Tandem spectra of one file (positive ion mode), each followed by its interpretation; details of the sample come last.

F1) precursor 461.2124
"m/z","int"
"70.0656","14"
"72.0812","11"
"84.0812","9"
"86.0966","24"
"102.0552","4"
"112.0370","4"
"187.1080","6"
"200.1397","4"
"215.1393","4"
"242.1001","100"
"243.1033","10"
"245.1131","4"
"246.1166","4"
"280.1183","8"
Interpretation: The ion is C18H34N2NaO10+. Retention time: 38 s.
Fragment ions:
  70.0656 C4H8N+
  72.0812 C4H10N+
  84.0812 C5H10N+
  86.0966 C5H12N+
  102.0552 C4H8NO2+
  112.0370 C3H7NNaO2+
  187.1080 C8H15N2O3+
  215.1393 C10H19N2O3+
  242.1001 C9H17NNaO5+
  245.1131 C10H17N2O5+

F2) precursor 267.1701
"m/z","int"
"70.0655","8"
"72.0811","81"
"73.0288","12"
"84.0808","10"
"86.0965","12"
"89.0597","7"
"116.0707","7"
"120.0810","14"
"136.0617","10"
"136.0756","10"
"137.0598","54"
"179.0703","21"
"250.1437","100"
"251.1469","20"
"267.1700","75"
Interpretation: The ion is C14H23N2O3+. Likely class: Phenols. Retention time: 57 s.
Fragment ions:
  70.0655 C4H8N+ (C10H15NO3 lost)
  72.0811 C4H10N+ (C10H13NO3 lost)
  73.0288 C3H5O2+ (C11H18N2O lost)
  84.0808 C5H10N+ (C9H13NO3 lost)
  86.0965 C5H12N+ (C9H11NO3 lost)
  116.0707 C5H10NO2+ (C9H13NO lost)
  120.0810 C8H10N+ (C6H13NO3 lost)
  136.0756 C8H10NO+ (C6H13NO2 lost)
  137.0598 C8H9O2+ (C6H14N2O lost)
  179.0703 C10H11O3+ (C4H12N2 lost)
  250.1437 C14H20NO3+ (NH3 lost)
  267.1700 C14H23N2O3+ precursor

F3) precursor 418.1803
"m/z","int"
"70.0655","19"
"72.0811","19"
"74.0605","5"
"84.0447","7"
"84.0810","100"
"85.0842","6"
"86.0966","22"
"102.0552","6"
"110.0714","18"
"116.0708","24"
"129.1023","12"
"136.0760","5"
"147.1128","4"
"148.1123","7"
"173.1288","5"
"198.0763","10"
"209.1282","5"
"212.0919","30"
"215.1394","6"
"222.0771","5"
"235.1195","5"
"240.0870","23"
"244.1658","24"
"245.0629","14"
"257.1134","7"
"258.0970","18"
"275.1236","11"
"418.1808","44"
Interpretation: Ion C17H28N3O9+, likely [M+H]+ of C17H27N3O9; structure open. Retention time: 27 s.
Fragment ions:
  70.0655 C4H8N+
  72.0811 C4H10N+
  74.0605 C3H8NO+
  84.0447 C4H6NO+
  84.0810 C5H10N+
  86.0966 C5H12N+
  102.0552 C4H8NO2+
  110.0714 C5H8N3+
  116.0708 C5H10NO2+
  129.1023 C6H13N2O+
  136.0760 C8H10NO+
  147.1128 C6H15N2O2+
  148.1123 C10H14N+
  173.1288 C8H17N2O2+
  198.0763 C9H12NO4+
  209.1282 C11H17N2O2+
  212.0919 C10H14NO4+
  215.1394 C10H19N2O3+
  222.0771 C11H12NO4+ (C6H16N2O5 lost)
  240.0870 C11H14NO5+ (C6H14N2O4 lost)
  244.1658 C11H22N3O3+ (C6H6O6 lost)
  245.0629 C5H13N2O9+ (C12H15N lost)
  257.1134 C11H17N2O5+ (C6H11NO4 lost)
  258.0970 C11H16NO6+ (C6H12N2O3 lost)
  275.1236 C11H19N2O6+ (C6H9NO3 lost)
  418.1808 C17H28N3O9+ precursor

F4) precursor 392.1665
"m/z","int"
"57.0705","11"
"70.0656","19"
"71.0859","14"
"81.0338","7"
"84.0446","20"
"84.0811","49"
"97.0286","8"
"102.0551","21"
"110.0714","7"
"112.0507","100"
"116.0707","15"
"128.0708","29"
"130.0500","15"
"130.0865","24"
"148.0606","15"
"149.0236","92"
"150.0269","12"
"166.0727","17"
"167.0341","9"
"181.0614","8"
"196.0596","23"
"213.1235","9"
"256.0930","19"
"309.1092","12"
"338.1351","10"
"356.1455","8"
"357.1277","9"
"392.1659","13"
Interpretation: Ion C15H26N3O9+, likely [M+H]+ of C15H25N3O9; structure open. Likely class: Carboxylic acids and derivatives. Retention time: 21 s.
Fragment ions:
  57.0705 C4H9+
  70.0656 C4H8N+
  71.0859 C5H11+
  81.0338 C5H5O+
  84.0446 C4H6NO+
  84.0811 C5H10N+
  97.0286 C5H5O2+
  102.0551 C4H8NO2+
  110.0714 C5H8N3+
  112.0507 C4H6N3O+
  116.0707 C5H10NO2+
  128.0708 C6H10NO2+
  130.0500 C5H8NO3+
  130.0865 C6H12NO2+
  148.0606 C5H10NO4+
  149.0236 C8H5O3+
  167.0341 C8H7O4+
  181.0614 C8H9N2O3+
  196.0596 C9H10NO4+ (C6H16N2O5 lost)
  213.1235 C10H17N2O3+ (C5H9NO6 lost)
  256.0930 C10H14N3O5+ (C5H12O4 lost)
  309.1092 C14H17N2O6+ (CH9NO3 lost)
  338.1351 C15H20N3O6+ (3 H2O lost)
  356.1455 C15H22N3O7+ (2 H2O lost)
  357.1277 C15H21N2O8+ (H2O + NH3 lost)
  392.1659 C15H26N3O9+ precursor

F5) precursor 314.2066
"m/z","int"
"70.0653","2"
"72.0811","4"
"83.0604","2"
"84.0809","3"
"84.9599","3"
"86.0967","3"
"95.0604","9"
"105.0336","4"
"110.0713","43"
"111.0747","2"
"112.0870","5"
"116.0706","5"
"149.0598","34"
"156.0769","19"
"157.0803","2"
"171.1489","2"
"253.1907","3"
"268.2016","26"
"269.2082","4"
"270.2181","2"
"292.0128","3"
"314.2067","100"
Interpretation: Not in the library, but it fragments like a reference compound (CCCCCCCCC(=O)NC(Cc1c[nH]cn1)C(=O)O) offset by +18.0106 = +H2O. Ion formula C15H28N3O4+. The scaffold is a hypothesis. Retention time: 69 s.
Fragment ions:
  70.0653 C4H8N+
  72.0811 C4H10N+
  83.0604 C4H7N2+
  84.0809 C5H10N+
  86.0967 C5H12N+
  95.0604 C5H7N2+
  110.0713 C5H8N3+
  112.0870 C5H10N3+
  116.0706 C5H10NO2+ (C10H18N2O2 lost)
  156.0769 C6H10N3O2+ (C9H18O2 lost)
  253.1907 C14H25N2O2+ (CH3NO2 lost)
  268.2016 C14H26N3O2+ (CH2O2 lost)
  270.2181 C14H28N3O2+ (CO2 lost)
  314.2067 C15H28N3O4+ precursor

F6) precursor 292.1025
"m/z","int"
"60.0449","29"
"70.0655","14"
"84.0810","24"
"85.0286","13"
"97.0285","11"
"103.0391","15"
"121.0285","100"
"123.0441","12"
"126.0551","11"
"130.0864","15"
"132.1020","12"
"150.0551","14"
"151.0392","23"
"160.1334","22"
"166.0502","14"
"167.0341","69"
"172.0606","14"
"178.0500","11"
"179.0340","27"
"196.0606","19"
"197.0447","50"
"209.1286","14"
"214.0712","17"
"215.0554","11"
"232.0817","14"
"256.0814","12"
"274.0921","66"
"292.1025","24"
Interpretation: The ion is C11H18NO8+. Retention time: 20 s.
Fragment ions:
  60.0449 C2H6NO+
  70.0655 C4H8N+
  84.0810 C5H10N+
  85.0286 C4H5O2+
  97.0285 C5H5O2+ (C6H13NO6 lost)
  103.0391 C4H7O3+ (C7H11NO5 lost)
  121.0285 C7H5O2+ (C4H13NO6 lost)
  123.0441 C7H7O2+ (C4H11NO6 lost)
  126.0551 C6H8NO2+ (C5H10O6 lost)
  130.0864 C6H12NO2+ (C5H6O6 lost)
  132.1020 C6H14NO2+ (C5H4O6 lost)
  150.0551 C8H8NO2+ (C3H10O6 lost)
  151.0392 C8H7O3+ (C3H11NO5 lost)
  160.1334 C8H18NO2+ (C3O6 lost)
  166.0502 C8H8NO3+ (C3H10O5 lost)
  167.0341 C8H7O4+ (C3H11NO4 lost)
  172.0606 C7H10NO4+ (C4H8O4 lost)
  178.0500 C9H8NO3+ (C2H10O5 lost)
  179.0340 C9H7O4+ (C2H11NO4 lost)
  196.0606 C9H10NO4+ (C2H8O4 lost)
  197.0447 C9H9O5+ (C2H9NO3 lost)
  214.0712 C9H12NO5+ (C2H6O3 lost)
  215.0554 C9H11O6+ (C2H7NO2 lost)
  232.0817 C9H14NO6+ (C2H4O2 lost)
  256.0814 C11H14NO6+ (2 H2O lost)
  274.0921 C11H16NO7+ (H2O lost)
  292.1025 C11H18NO8+ precursor

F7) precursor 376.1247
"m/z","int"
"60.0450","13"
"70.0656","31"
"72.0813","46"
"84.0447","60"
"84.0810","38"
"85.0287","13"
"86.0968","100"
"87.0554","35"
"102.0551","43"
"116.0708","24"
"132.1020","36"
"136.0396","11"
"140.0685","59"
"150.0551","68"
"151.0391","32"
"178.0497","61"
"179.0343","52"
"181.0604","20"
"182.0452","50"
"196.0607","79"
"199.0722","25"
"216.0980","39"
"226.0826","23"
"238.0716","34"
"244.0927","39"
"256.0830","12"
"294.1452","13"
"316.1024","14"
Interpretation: Ion C15H22NO10+, likely [M+H]+ of C15H21NO10; structure open. Retention time: 53 s.
Fragment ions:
  60.0450 C2H6NO+
  70.0656 C4H8N+
  72.0813 C4H10N+
  84.0447 C4H6NO+
  84.0810 C5H10N+
  85.0287 C4H5O2+
  86.0968 C5H12N+
  102.0551 C4H8NO2+
  116.0708 C5H10NO2+
  132.1020 C6H14NO2+
  136.0396 C7H6NO2+
  150.0551 C8H8NO2+
  151.0391 C8H7O3+
  178.0497 C9H8NO3+ (C6H14O7 lost)
  179.0343 C9H7O4+ (C6H15NO6 lost)
  182.0452 C8H8NO4+ (C7H14O6 lost)
  196.0607 C9H10NO4+ (C6H12O6 lost)
  226.0826 C11H14O5+•
  238.0716 C11H12NO5+ (C4H10O5 lost)
  256.0830 C11H14NO6+ (C4H8O4 lost)
  316.1024 C13H18NO8+ (C2H4O2 lost)
Structure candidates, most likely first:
  CC(=O)NC1C(O)CC(O)(C(=O)O)OC1C(OC(C)=O)C(O)COC(C)=O as [M+H-H2O]+, p=7%
  CC(=O)NC1C(OC(C)=O)CC2(O)OC1C(C(O)COC(C)=O)OC2=O as [M+H]+, p=6%
  CC(=O)NC1C(O)C=C(C(=O)O)OC1C(OC(C)=O)C(O)COC(C)=O as [M+H]+ (in silico), p=4%
  other, p=83%

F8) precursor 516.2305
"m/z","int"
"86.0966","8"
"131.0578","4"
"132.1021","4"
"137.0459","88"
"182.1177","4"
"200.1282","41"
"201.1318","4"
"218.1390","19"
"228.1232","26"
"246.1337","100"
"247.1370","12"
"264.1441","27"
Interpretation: No confident match or formula. Retention time: 25 s.

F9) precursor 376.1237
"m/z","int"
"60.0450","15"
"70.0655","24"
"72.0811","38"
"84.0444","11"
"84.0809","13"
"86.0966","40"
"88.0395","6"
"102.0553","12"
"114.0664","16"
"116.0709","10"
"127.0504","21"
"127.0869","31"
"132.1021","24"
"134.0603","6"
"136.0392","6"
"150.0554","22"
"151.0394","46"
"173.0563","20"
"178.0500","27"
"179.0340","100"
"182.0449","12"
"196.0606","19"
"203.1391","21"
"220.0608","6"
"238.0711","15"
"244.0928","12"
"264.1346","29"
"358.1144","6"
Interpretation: Ion C15H22NO10+, likely [M+H]+ of C15H21NO10; structure open. Retention time: 74 s.
Fragment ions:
  60.0450 C2H6NO+
  70.0655 C4H8N+
  72.0811 C4H10N+
  84.0444 C4H6NO+
  84.0809 C5H10N+
  86.0966 C5H12N+
  88.0395 C3H6NO2+
  102.0553 C4H8NO2+
  116.0709 C5H10NO2+
  132.1021 C6H14NO2+
  134.0603 C8H8NO+
  136.0392 C7H6NO2+
  150.0554 C8H8NO2+
  151.0394 C8H7O3+
  178.0500 C9H8NO3+ (C6H14O7 lost)
  179.0340 C9H7O4+ (C6H15NO6 lost)
  182.0449 C8H8NO4+ (C7H14O6 lost)
  196.0606 C9H10NO4+ (C6H12O6 lost)
  238.0711 C11H12NO5+ (C4H10O5 lost)
  358.1144 C15H20NO9+ (H2O lost)

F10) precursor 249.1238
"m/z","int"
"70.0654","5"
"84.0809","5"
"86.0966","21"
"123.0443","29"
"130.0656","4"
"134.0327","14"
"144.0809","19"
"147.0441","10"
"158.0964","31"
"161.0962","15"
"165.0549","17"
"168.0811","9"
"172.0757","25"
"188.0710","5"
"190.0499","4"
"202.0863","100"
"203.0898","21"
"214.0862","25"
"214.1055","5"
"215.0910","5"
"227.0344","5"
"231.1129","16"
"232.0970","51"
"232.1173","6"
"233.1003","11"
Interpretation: The ion is C13H17N2O3+. Retention time: 76 s.
Fragment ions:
  70.0654 C4H8N+ (C9H9NO3 lost)
  84.0809 C5H10N+ (C8H7NO3 lost)
  86.0966 C5H12N+ (C8H5NO3 lost)
  123.0443 C7H7O2+ (C6H10N2O lost)
  130.0656 C9H8N+ (C4H9NO3 lost)
  144.0809 C10H10N+ (C3H7NO3 lost)
  147.0441 C9H7O2+ (C4H10N2O lost)
  158.0964 C11H12N+ (C2H5NO3 lost)
  161.0962 C11H13O+ (C2H4N2O2 lost)
  165.0549 C9H9O3+ (C4H8N2 lost)
  168.0811 C12H10N+ (CH7NO3 lost)
  172.0757 C11H10NO+ (C2H7NO2 lost)
  188.0710 C11H10NO2+ (C2H7NO lost)
  190.0499 C10H8NO3+ (C3H9N lost)
  202.0863 C12H12NO2+ (CH5NO lost)
  214.0862 C13H12NO2+ (H2O + NH3 lost)
  231.1129 C13H15N2O2+ (H2O lost)
  232.0970 C13H14NO3+ (NH3 lost)

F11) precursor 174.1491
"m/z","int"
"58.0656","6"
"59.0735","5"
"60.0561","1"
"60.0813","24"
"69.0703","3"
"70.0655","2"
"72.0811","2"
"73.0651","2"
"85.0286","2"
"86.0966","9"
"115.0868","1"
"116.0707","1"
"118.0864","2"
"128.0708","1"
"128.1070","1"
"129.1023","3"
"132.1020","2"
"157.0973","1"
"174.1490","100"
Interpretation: Level 3: related to the [M+H]+ ion of Valine betaine, CC(C)C(C(=O)[O-])[N+](C)(C)C, with +CH2 (+14.0157 Da). Formula C9H19NO2, [M+H]+. The scaffold is a hypothesis. Retention time: 26 s.
Fragment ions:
  58.0656 C3H8N+ (C6H12O2 lost)
  60.0813 C3H10N+ (C6H10O2 lost)
  69.0703 C5H9+ (C4H11NO2 lost)
  72.0811 C4H10N+ (C5H10O2 lost)
  73.0651 C4H9O+ (C5H11NO lost)
  86.0966 C5H12N+ (C4H8O2 lost)
  174.1490 C9H20NO2+ precursor

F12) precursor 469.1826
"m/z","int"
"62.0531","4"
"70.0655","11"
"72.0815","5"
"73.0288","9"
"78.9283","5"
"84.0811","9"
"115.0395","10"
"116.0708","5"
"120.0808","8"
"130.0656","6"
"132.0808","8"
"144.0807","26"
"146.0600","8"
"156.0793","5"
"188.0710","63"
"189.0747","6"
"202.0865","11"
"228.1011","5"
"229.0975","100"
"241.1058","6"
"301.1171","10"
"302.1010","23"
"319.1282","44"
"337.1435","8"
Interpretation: Ion C21H29N2O10+, likely [M+H]+ of C21H28N2O10; structure open. Retention time: 64 s.
Fragment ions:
  70.0655 C4H8N+
  72.0815 C4H10N+
  73.0288 C3H5O2+
  84.0811 C5H10N+
  115.0395 C5H7O3+
  116.0708 C5H10NO2+
  120.0808 C8H10N+
  130.0656 C9H8N+
  132.0808 C9H10N+
  144.0807 C10H10N+
  146.0600 C9H8NO+
  188.0710 C11H10NO2+
  202.0865 C12H12NO2+
  228.1011 C14H14NO2+
  229.0975 C13H13N2O2+
  301.1171 C16H17N2O4+ (C5H12O6 lost)
  302.1010 C16H16NO5+ (C5H13NO5 lost)
  319.1282 C16H19N2O5+ (C5H10O5 lost)

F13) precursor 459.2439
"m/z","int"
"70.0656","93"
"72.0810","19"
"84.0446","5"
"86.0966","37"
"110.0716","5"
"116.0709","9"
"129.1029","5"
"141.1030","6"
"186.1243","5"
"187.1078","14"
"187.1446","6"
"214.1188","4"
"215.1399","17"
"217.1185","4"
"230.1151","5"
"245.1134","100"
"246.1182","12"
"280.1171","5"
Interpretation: Ion C20H35N4O8+, likely [M+H]+ of C20H34N4O8; structure open. Likely class: Polypeptides. Retention time: 43 s.
Fragment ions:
  70.0656 C4H8N+
  72.0810 C4H10N+
  84.0446 C4H6NO+
  86.0966 C5H12N+
  110.0716 C5H8N3+
  116.0709 C5H10NO2+
  129.1029 C6H13N2O+
  141.1030 C7H13N2O+
  186.1243 C8H16N3O2+
  187.1078 C8H15N2O3+
  187.1446 C9H19N2O2+
  214.1188 C9H16N3O3+
  215.1399 C10H19N2O3+
  217.1185 C9H17N2O4+
  245.1134 C10H17N2O5+

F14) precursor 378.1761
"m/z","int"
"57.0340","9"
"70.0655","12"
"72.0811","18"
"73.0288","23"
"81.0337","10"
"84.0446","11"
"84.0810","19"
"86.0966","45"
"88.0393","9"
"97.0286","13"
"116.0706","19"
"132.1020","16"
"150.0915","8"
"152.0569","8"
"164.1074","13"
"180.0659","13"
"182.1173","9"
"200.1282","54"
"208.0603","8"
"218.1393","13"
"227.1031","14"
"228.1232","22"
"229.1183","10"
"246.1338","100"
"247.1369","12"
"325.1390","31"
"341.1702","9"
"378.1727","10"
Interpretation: Ion formula probably C16H28NO9+. This ion alone may not settle the call. Retention time: 25 s.
Fragment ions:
  57.0340 C3H5O+
  70.0655 C4H8N+
  72.0811 C4H10N+
  73.0288 C3H5O2+
  81.0337 C5H5O+
  84.0446 C4H6NO+
  84.0810 C5H10N+
  86.0966 C5H12N+
  88.0393 C3H6NO2+
  97.0286 C5H5O2+
  116.0706 C5H10NO2+
  132.1020 C6H14NO2+
  150.0915 C9H12NO+
  164.1074 C10H14NO+
  180.0659 C9H10NO3+ (C7H18O6 lost)
  182.1173 C10H16NO2+ (C6H12O7 lost)
  200.1282 C10H18NO3+ (C6H10O6 lost)
  218.1393 C10H20NO4+ (C6H8O5 lost)
  228.1232 C11H18NO4+ (C5H10O5 lost)
  246.1338 C11H20NO5+ (C5H8O4 lost)
  378.1727 C16H28NO9+ precursor

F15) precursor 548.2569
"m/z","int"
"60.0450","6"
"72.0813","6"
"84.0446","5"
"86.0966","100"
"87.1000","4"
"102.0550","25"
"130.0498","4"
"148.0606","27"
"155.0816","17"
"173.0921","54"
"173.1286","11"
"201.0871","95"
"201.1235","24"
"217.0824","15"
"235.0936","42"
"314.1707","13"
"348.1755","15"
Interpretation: Ion C22H38N5O11+, likely [M+H]+ of C22H37N5O11; structure open. Retention time: 65 s.
Fragment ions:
  60.0450 C2H6NO+
  72.0813 C4H10N+
  84.0446 C4H6NO+
  86.0966 C5H12N+
  102.0550 C4H8NO2+
  130.0498 C5H8NO3+
  148.0606 C5H10NO4+
  155.0816 C7H11N2O2+
  173.0921 C7H13N2O3+
  173.1286 C8H17N2O2+
  201.0871 C8H13N2O4+
  201.1235 C9H17N2O3+
  217.0824 C8H13N2O5+
  235.0936 C8H15N2O6+
  314.1707 C14H24N3O5+
  348.1755 C14H26N3O7+

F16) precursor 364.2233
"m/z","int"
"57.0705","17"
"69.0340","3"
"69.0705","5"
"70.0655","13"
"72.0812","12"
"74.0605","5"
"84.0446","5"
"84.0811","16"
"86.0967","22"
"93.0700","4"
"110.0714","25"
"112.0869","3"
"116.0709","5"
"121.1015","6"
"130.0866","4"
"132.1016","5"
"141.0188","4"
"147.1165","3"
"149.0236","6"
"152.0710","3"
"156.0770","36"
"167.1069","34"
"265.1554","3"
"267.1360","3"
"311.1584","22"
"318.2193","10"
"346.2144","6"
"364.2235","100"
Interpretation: Best formula C19H29N3O4 as [M+H]+; not identified further. Retention time: 51 s.
Fragment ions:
  57.0705 C4H9+
  69.0340 C4H5O+
  69.0705 C5H9+
  70.0655 C4H8N+
  72.0812 C4H10N+
  74.0605 C3H8NO+
  84.0446 C4H6NO+
  84.0811 C5H10N+
  86.0967 C5H12N+
  93.0700 C7H9+
  110.0714 C5H8N3+
  112.0869 C5H10N3+
  116.0709 C5H10NO2+
  130.0866 C6H12NO2+
  132.1016 C6H14NO2+
  141.0188 C6H5O4+
  147.1165 C11H15+
  149.0236 C8H5O3+
  152.0710 C8H10NO2+
  156.0770 C6H10N3O2+
  167.1069 C10H15O2+ (C9H15N3O2 lost)
  265.1554 C14H21N2O3+ (C5H9NO lost)
  318.2193 C18H28N3O2+ (CH2O2 lost)
  346.2144 C19H28N3O3+ (H2O lost)
  364.2235 C19H30N3O4+ precursor

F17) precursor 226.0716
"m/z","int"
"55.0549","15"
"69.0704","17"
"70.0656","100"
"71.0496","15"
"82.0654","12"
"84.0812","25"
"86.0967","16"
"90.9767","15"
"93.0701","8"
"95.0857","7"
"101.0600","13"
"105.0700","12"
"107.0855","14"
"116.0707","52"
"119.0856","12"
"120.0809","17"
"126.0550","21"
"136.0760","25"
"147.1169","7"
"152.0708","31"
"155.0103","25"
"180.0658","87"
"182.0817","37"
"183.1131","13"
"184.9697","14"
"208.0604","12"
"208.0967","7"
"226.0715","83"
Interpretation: Ion C10H12NO5+, likely [M+H]+ of C10H11NO5; structure open. Likely class: Carboxylic acids and derivatives. Retention time: 51 s.
Fragment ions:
  55.0549 C4H7+ (C6H5NO5 lost)
  69.0704 C5H9+ (C5H3NO5 lost)
  70.0656 C4H8N+ (C6H4O5 lost)
  71.0496 C4H7O+ (C6H5NO4 lost)
  82.0654 C5H8N+ (C5H4O5 lost)
  93.0701 C7H9+ (C3H3NO5 lost)
  95.0857 C7H11+ (C3HNO5 lost)
  101.0600 C5H9O2+ (C5H3NO3 lost)
  105.0700 C8H9+ (C2H3NO5 lost)
  107.0855 C8H11+ (C2HNO5 lost)
  119.0856 C9H11+ (CHNO5 lost)
  120.0809 C8H10N+ (C2H2O5 lost)
  126.0550 C6H8NO2+ (C4H4O3 lost)
  136.0760 C8H10NO+ (C2H2O4 lost)
  152.0708 C8H10NO2+ (C2H2O3 lost)
  180.0658 C9H10NO3+ (CH2O2 lost)
  182.0817 C9H12NO3+ (CO2 lost)
  208.0604 C10H10NO4+ (H2O lost)
  226.0715 C10H12NO5+ precursor

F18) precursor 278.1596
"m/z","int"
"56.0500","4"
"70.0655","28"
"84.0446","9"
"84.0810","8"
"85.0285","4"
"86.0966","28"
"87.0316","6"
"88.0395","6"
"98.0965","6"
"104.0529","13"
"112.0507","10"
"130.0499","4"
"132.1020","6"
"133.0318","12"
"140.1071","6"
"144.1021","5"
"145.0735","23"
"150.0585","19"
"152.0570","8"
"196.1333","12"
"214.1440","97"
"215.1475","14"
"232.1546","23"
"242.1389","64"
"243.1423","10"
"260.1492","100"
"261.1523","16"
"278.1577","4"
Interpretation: Ion C12H24NO6+, likely [M+H]+ of C12H23NO6; structure open. Retention time: 29 s.
Fragment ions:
  56.0500 C3H6N+
  70.0655 C4H8N+
  84.0446 C4H6NO+ (C8H18O5 lost)
  84.0810 C5H10N+ (C7H14O6 lost)
  85.0285 C4H5O2+ (C8H19NO4 lost)
  86.0966 C5H12N+ (C7H12O6 lost)
  88.0395 C3H6NO2+ (C9H18O4 lost)
  98.0965 C6H12N+ (C6H12O6 lost)
  130.0499 C5H8NO3+ (C7H16O3 lost)
  132.1020 C6H14NO2+ (C6H10O4 lost)
  140.1071 C8H14NO+ (C4H10O5 lost)
  144.1021 C7H14NO2+ (C5H10O4 lost)
  196.1333 C11H18NO2+ (CH6O4 lost)
  214.1440 C11H20NO3+ (CH2O2 + H2O lost)
  232.1546 C11H22NO4+ (CH2O2 lost)
  242.1389 C12H20NO4+ (2 H2O lost)
  260.1492 C12H22NO5+ (H2O lost)
  278.1577 C12H24NO6+ precursor

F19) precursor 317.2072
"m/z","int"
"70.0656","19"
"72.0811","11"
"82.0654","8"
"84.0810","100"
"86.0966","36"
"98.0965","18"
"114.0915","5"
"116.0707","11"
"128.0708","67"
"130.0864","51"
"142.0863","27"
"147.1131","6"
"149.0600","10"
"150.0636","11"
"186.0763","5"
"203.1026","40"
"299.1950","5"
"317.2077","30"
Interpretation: Ion C15H29N2O5+, likely [M+H]+ of C15H28N2O5; structure open. Retention time: 79 s.
Fragment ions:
  70.0656 C4H8N+
  72.0811 C4H10N+
  82.0654 C5H8N+
  84.0810 C5H10N+
  86.0966 C5H12N+
  98.0965 C6H12N+
  114.0915 C6H12NO+
  116.0707 C5H10NO2+
  128.0708 C6H10NO2+ (C9H19NO3 lost)
  130.0864 C6H12NO2+ (C9H17NO3 lost)
  142.0863 C7H12NO2+ (C8H17NO3 lost)
  147.1131 C6H15N2O2+ (C9H14O3 lost)
  149.0600 C9H9O2+ (C6H20N2O3 lost)
  186.0763 C8H12NO4+ (C7H17NO lost)
  203.1026 C8H15N2O4+ (C7H14O lost)
  317.2077 C15H29N2O5+ precursor

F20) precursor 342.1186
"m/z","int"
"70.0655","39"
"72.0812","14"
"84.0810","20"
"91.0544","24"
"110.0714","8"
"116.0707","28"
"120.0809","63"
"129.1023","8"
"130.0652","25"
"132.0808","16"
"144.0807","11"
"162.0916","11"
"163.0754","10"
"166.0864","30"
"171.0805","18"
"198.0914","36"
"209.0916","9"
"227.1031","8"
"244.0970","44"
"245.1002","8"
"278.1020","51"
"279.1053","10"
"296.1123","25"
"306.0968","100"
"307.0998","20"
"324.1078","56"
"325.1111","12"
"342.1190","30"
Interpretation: Ion C15H20NO8+, likely [M+H]+ of C15H19NO8; structure open. Retention time: 31 s.
Fragment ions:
  70.0655 C4H8N+
  72.0812 C4H10N+
  84.0810 C5H10N+
  91.0544 C7H7+
  116.0707 C5H10NO2+
  120.0809 C8H10N+
  130.0652 C9H8N+
  132.0808 C9H10N+
  144.0807 C10H10N+ (C5H10O8 lost)
  162.0916 C10H12NO+ (C5H8O7 lost)
  163.0754 C10H11O2+ (C5H9NO6 lost)
  166.0864 C9H12NO2+ (C6H8O6 lost)
  171.0805 C12H11O+ (C3H9NO7 lost)
  198.0914 C13H12NO+ (C2H8O7 lost)
  244.0970 C14H14NO3+ (CH6O5 lost)
  278.1020 C14H16NO5+ (CH2O2 + H2O lost)
  296.1123 C14H18NO6+ (CH2O2 lost)
  306.0968 C15H16NO6+ (2 H2O lost)
  324.1078 C15H18NO7+ (H2O lost)
  342.1190 C15H20NO8+ precursor
Structure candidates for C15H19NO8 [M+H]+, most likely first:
  O=C(O)C(Cc1ccccc1)NCC(=O)C(O)C(O)C(O)C(=O)O, p=13%
  O=C(O)C(Cc1ccccc1)NC(=O)C1OC(O)C(O)C(O)C1O (in silico), p=11%
  other, p=76%

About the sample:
Source: Mus musculus
MS platform: Q Exactive
Preparation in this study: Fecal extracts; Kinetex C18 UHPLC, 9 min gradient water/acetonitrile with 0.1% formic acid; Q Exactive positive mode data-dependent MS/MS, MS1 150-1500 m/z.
Material: feces
Method: C18 UHPLC, Q Exactive, positive mode
Strain: C57BL/6N
Title: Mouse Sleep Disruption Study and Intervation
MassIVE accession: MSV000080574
